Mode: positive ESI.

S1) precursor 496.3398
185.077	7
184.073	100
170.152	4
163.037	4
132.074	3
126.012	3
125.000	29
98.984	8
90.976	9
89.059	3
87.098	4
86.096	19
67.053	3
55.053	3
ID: Composition C24H51NO7P+; not identified further. (p = 1.00). tR 1101 s.
Fragment ions: 184.073: C5H15NO4P+; 125.000: C2H6O4P+; 98.984: H4O4P+; 86.096: C5H12N+

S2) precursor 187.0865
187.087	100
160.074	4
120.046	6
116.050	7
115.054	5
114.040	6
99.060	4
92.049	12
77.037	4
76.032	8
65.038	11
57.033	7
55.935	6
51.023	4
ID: C11H11N2O+; most likely C11H10N2O as [M+H]+. No structure assigned. (p = 0.91). tR 1113 s.
Fragment ions: 187.087: precursor; 116.050: C8H6N+; 115.054: C9H7+; 92.049: C6H6N+; 65.038: C5H5+; 57.033: C3H5O+; 51.023: C4H3+
Structure candidates for C11H10N2O [M+H]+, most likely first: Deoxyvasicinone, O=c1c2ccccc2nc2n1CCC2: 0.17; something else: 0.83

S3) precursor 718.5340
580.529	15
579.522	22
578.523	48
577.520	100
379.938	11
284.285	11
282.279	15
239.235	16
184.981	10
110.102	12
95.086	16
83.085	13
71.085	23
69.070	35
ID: Level 3: PE 34:1 | C39H76NO8P | [M+H]+. tR 1113 s.
Fragment ions: 577.520: C37H69O4+; 282.279: C18H36NO+; 95.086: C7H11+; 71.085: C5H11+; 69.070: C5H9+

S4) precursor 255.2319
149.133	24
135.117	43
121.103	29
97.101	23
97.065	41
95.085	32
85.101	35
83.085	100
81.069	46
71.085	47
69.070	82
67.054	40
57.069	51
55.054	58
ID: Composition C16H31O2+; not identified further. (p = 1.00). tR 1129 s.
Fragment ions: 135.117: C10H15+; 97.101: C7H13+; 97.065: C6H9O+; 95.085: C7H11+; 85.101: C6H13+; 83.085: C6H11+; 71.085: C5H11+; 69.070: C5H9+; 67.054: C5H7+; 57.069: C4H9+; 55.054: C4H7+

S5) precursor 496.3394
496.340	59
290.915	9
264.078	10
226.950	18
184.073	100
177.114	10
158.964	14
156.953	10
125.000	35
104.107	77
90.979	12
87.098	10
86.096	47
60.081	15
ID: lysophosphatidylcholine; LPC 16:0; C24H50NO7P; [M+H]+. Branching and the place of the chain on the backbone are not determined. tR 1156 s.
Fragment ions: 496.340: precursor; 184.073: C5H15NO4P+; 156.953: CH2O7P+; 125.000: C2H6O4P+; 104.107: C5H14NO+; 86.096: C5H12N+; 60.081: C3H10N+

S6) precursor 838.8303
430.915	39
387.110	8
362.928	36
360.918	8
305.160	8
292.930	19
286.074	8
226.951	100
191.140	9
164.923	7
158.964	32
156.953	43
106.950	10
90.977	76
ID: Unassigned. tR 1285 s.

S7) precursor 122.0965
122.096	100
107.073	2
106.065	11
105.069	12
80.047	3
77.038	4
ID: C8H12N+; most likely C8H11N as [M+H]+. No structure assigned. (p = 0.98). tR 1313 s.
Fragment ions: 122.096: precursor; 106.065: C7H8N+; 105.069: C8H9+; 77.038: C6H5+
Structure candidates for C8H11N [M+H]+, most likely first: 3,4-Dimethylaniline, Cc1ccc(N)cc1C: 0.30; 3,5-Xylidine, Cc1cc(C)cc(N)c1: 0.14; 2,5-Xylidine, Cc1ccc(C)c(N)c1: 0.11; 2,4-Dimethylaniline, Cc1ccc(N)c(C)c1: 0.09; something else: 0.36

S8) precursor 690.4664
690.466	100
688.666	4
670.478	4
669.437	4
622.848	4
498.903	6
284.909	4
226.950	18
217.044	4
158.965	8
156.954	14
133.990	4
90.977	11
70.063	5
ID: Not annotated. tR 1314 s.

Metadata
Organism or sample type: Pseudomonas aeruginosa
Instrument: timsTOF Pro
Medium: LB medium
Strain: isolate ZG8510487
Extract: methanol
Method: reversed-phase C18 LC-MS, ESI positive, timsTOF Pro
Material: bacterial cell pellet
Time: grown to OD600 about 2
Data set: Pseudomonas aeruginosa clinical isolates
